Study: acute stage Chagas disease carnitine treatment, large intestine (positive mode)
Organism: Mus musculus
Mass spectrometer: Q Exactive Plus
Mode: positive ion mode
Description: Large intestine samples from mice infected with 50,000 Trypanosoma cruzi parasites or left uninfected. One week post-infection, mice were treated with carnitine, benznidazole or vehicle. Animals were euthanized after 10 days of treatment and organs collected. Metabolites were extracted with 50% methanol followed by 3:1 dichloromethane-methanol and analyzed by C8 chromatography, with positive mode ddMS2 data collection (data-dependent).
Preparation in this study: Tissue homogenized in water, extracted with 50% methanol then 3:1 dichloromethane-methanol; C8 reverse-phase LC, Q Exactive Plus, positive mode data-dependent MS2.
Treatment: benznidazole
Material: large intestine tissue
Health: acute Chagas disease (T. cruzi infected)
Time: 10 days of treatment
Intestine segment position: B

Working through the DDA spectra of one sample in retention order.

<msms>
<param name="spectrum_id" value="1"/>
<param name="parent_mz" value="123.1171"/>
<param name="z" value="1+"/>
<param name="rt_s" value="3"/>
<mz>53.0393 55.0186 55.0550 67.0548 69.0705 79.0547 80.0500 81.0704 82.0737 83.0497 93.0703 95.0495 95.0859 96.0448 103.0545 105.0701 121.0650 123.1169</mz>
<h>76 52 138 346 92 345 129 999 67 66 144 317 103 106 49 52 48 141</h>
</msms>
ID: Composition C9H15+; not identified further. Confidence 1.00.
Fragment ions: 123.1169 = precursor | 95.0859 = C7H11+ | 93.0703 = C7H9+ | 81.0704 = C6H9+ | 79.0547 = C6H7+ | 69.0705 = C5H9+ | 67.0548 = C5H7+ | 55.0550 = C4H7+ | 53.0393 = C4H5+

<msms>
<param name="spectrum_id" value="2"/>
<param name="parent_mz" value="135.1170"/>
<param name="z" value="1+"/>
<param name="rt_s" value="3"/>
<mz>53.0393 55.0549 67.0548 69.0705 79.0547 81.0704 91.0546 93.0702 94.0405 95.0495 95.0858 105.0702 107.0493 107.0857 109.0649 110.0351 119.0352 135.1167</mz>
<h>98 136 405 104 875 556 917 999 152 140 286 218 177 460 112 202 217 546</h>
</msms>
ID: Composition C10H15+; not identified further. Confidence 1.00.
Fragment ions: 135.1167 = precursor | 107.0857 = C8H11+ | 105.0702 = C8H9+ | 95.0858 = C7H11+ | 93.0702 = C7H9+ | 91.0546 = C7H7+ | 81.0704 = C6H9+ | 79.0547 = C6H7+ | 69.0705 = C5H9+ | 67.0548 = C5H7+ | 55.0549 = C4H7+ | 53.0393 = C4H5+

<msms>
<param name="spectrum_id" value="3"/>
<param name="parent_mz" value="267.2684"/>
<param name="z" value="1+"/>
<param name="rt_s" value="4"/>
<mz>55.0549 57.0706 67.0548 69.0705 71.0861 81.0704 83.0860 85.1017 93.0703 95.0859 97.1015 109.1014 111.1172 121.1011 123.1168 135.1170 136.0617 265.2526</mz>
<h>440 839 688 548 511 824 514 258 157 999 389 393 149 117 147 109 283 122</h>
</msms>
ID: Composition C18H35O+; not identified further. Class: Fatty Acyls. Confidence 1.00.
Fragment ions: 135.1170 = C10H15+ | 123.1168 = C9H15+ | 121.1011 = C9H13+ | 111.1172 = C8H15+ | 109.1014 = C8H13+ | 97.1015 = C7H13+ | 95.0859 = C7H11+ | 93.0703 = C7H9+ | 85.1017 = C6H13+ | 83.0860 = C6H11+ | 81.0704 = C6H9+ | 71.0861 = C5H11+ | 69.0705 = C5H9+ | 67.0548 = C5H7+ | 57.0706 = C4H9+ | 55.0549 = C4H7+

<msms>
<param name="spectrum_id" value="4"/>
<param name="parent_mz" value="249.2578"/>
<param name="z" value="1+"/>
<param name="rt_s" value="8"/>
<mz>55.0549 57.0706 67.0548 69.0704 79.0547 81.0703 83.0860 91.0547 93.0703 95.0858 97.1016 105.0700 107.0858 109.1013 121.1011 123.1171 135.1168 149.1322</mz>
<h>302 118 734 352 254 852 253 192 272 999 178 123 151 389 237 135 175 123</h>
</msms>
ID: Composition C18H33+; not identified further. Confidence 1.00.
Fragment ions: 149.1322 = C11H17+ | 135.1168 = C10H15+ | 123.1171 = C9H15+ | 121.1011 = C9H13+ | 109.1013 = C8H13+ | 107.0858 = C8H11+ | 97.1016 = C7H13+ | 95.0858 = C7H11+ | 93.0703 = C7H9+ | 83.0860 = C6H11+ | 81.0703 = C6H9+ | 79.0547 = C6H7+ | 69.0704 = C5H9+ | 67.0548 = C5H7+ | 57.0706 = C4H9+ | 55.0549 = C4H7+

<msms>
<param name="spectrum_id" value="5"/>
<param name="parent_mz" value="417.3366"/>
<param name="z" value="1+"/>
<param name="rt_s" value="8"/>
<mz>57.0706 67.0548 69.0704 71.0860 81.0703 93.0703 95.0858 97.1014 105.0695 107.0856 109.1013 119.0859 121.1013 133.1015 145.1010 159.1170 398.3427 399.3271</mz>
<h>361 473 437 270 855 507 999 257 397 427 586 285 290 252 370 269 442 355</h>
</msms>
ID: Composition C27H45O3+; not identified further. Confidence 1.00.
Fragment ions: 399.3271 = C27H43O2+ | 159.1170 = C12H15+ | 145.1010 = C11H13+ | 133.1015 = C10H13+ | 121.1013 = C9H13+ | 119.0859 = C9H11+ | 109.1013 = C8H13+ | 107.0856 = C8H11+ | 105.0695 = C8H9+ | 97.1014 = C7H13+ | 95.0858 = C7H11+ | 93.0703 = C7H9+ | 81.0703 = C6H9+ | 71.0860 = C5H11+ | 69.0704 = C5H9+ | 67.0548 = C5H7+ | 57.0706 = C4H9+

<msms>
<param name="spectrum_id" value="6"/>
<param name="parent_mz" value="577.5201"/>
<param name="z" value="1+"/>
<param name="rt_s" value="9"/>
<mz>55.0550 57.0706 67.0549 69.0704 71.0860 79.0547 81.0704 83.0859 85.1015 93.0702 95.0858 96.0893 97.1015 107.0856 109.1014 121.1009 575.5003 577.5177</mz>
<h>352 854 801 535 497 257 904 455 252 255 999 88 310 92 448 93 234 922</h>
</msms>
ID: Tentative composition C37H69O4+.
Fragment ions: 577.5177 = precursor | 121.1009 = C9H13+ | 109.1014 = C8H13+ | 107.0856 = C8H11+ | 97.1015 = C7H13+ | 95.0858 = C7H11+ | 93.0702 = C7H9+ | 85.1015 = C6H13+ | 83.0859 = C6H11+ | 81.0704 = C6H9+ | 79.0547 = C6H7+ | 71.0860 = C5H11+ | 69.0704 = C5H9+ | 67.0549 = C5H7+ | 57.0706 = C4H9+ | 55.0550 = C4H7+

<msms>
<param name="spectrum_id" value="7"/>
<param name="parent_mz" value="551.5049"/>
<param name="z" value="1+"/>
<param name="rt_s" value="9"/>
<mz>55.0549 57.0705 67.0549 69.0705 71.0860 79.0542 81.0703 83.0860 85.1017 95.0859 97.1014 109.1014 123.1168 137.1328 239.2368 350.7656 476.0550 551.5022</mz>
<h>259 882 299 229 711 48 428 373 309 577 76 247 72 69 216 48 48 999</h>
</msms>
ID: Composition C35H67O4+; not identified further. Class: Glycerolipids. Confidence 1.00.
Fragment ions: 551.5022 = precursor | 239.2368 = C16H31O+ | 137.1328 = C10H17+ | 123.1168 = C9H15+ | 109.1014 = C8H13+ | 97.1014 = C7H13+ | 95.0859 = C7H11+ | 85.1017 = C6H13+ | 83.0860 = C6H11+ | 81.0703 = C6H9+ | 79.0542 = C6H7+ | 71.0860 = C5H11+ | 69.0705 = C5H9+ | 67.0549 = C5H7+ | 57.0705 = C4H9+ | 55.0549 = C4H7+

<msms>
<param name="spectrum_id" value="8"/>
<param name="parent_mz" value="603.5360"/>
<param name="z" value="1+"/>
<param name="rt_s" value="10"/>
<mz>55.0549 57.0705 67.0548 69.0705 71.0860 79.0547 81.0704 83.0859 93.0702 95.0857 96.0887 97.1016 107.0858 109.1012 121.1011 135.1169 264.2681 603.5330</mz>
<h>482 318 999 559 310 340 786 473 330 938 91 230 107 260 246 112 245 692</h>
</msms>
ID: Ion C39H71O4+, likely [M+H-H2O]+ of C39H72O5; structure open. Confidence 0.93.
Fragment ions: 603.5330 = precursor | 135.1169 = C10H15+ | 121.1011 = C9H13+ | 109.1012 = C8H13+ | 107.0858 = C8H11+ | 97.1016 = C7H13+ | 95.0857 = C7H11+ | 93.0702 = C7H9+ | 83.0859 = C6H11+ | 81.0704 = C6H9+ | 79.0547 = C6H7+ | 71.0860 = C5H11+ | 69.0705 = C5H9+ | 67.0548 = C5H7+ | 57.0705 = C4H9+ | 55.0549 = C4H7+

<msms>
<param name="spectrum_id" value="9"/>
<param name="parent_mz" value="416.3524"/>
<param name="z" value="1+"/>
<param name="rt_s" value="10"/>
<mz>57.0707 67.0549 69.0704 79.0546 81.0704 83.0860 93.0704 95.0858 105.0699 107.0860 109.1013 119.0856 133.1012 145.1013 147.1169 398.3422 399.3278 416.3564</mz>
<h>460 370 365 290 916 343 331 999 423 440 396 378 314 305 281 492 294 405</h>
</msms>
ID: Composition C27H46NO2+; not identified further. Confidence 1.00.
Fragment ions: 416.3564 = precursor | 399.3278 = C27H43O2+ | 398.3422 = C27H44NO+ | 147.1169 = C11H15+ | 145.1013 = C11H13+ | 133.1012 = C10H13+ | 119.0856 = C9H11+ | 109.1013 = C8H13+ | 107.0860 = C8H11+ | 105.0699 = C8H9+ | 95.0858 = C7H11+ | 93.0704 = C7H9+ | 83.0860 = C6H11+ | 81.0704 = C6H9+ | 79.0546 = C6H7+ | 69.0704 = C5H9+ | 67.0549 = C5H7+ | 57.0707 = C4H9+

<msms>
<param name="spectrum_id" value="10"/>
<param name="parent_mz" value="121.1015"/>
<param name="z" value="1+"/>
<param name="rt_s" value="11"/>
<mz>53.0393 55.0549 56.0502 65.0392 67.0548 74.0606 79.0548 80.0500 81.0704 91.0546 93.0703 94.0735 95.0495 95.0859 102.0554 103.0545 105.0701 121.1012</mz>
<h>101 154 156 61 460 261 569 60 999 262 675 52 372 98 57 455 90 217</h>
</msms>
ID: Composition C9H13+; not identified further. Confidence 1.00.
Fragment ions: 121.1012 = precursor | 105.0701 = C8H9+ | 95.0859 = C7H11+ | 93.0703 = C7H9+ | 91.0546 = C7H7+ | 81.0704 = C6H9+ | 79.0548 = C6H7+ | 67.0548 = C5H7+ | 65.0392 = C5H5+ | 55.0549 = C4H7+ | 53.0393 = C4H5+

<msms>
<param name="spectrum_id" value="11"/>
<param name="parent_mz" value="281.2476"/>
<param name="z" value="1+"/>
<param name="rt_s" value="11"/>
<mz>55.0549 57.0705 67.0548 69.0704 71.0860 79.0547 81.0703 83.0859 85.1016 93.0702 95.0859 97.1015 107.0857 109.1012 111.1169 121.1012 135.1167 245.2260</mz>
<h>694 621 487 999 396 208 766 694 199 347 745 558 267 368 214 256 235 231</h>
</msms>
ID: [M+H]+ of FA 18:2, C18H32O2; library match, given at the level the spectrum supports. Double-bond position and branching are not determined.
Fragment ions: 245.2260 = C18H29+ | 135.1167 = C10H15+ | 121.1012 = C9H13+ | 111.1169 = C8H15+ | 109.1012 = C8H13+ | 107.0857 = C8H11+ | 97.1015 = C7H13+ | 95.0859 = C7H11+ | 93.0702 = C7H9+ | 85.1016 = C6H13+ | 83.0859 = C6H11+ | 81.0703 = C6H9+ | 79.0547 = C6H7+ | 71.0860 = C5H11+ | 69.0704 = C5H9+ | 67.0548 = C5H7+ | 57.0705 = C4H9+ | 55.0549 = C4H7+

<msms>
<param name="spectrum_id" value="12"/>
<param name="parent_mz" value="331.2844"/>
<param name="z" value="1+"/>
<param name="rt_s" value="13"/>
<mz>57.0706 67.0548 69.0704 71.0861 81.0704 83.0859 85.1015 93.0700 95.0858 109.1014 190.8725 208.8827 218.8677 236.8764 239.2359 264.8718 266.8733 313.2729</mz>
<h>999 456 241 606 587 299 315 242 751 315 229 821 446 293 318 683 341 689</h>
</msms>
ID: Composition C19H39O4+; not identified further. Confidence 1.00.
Fragment ions: 109.1014 = C8H13+ | 95.0858 = C7H11+ | 93.0700 = C7H9+ | 85.1015 = C6H13+ | 83.0859 = C6H11+ | 81.0704 = C6H9+ | 71.0861 = C5H11+ | 69.0704 = C5H9+ | 67.0548 = C5H7+ | 57.0706 = C4H9+
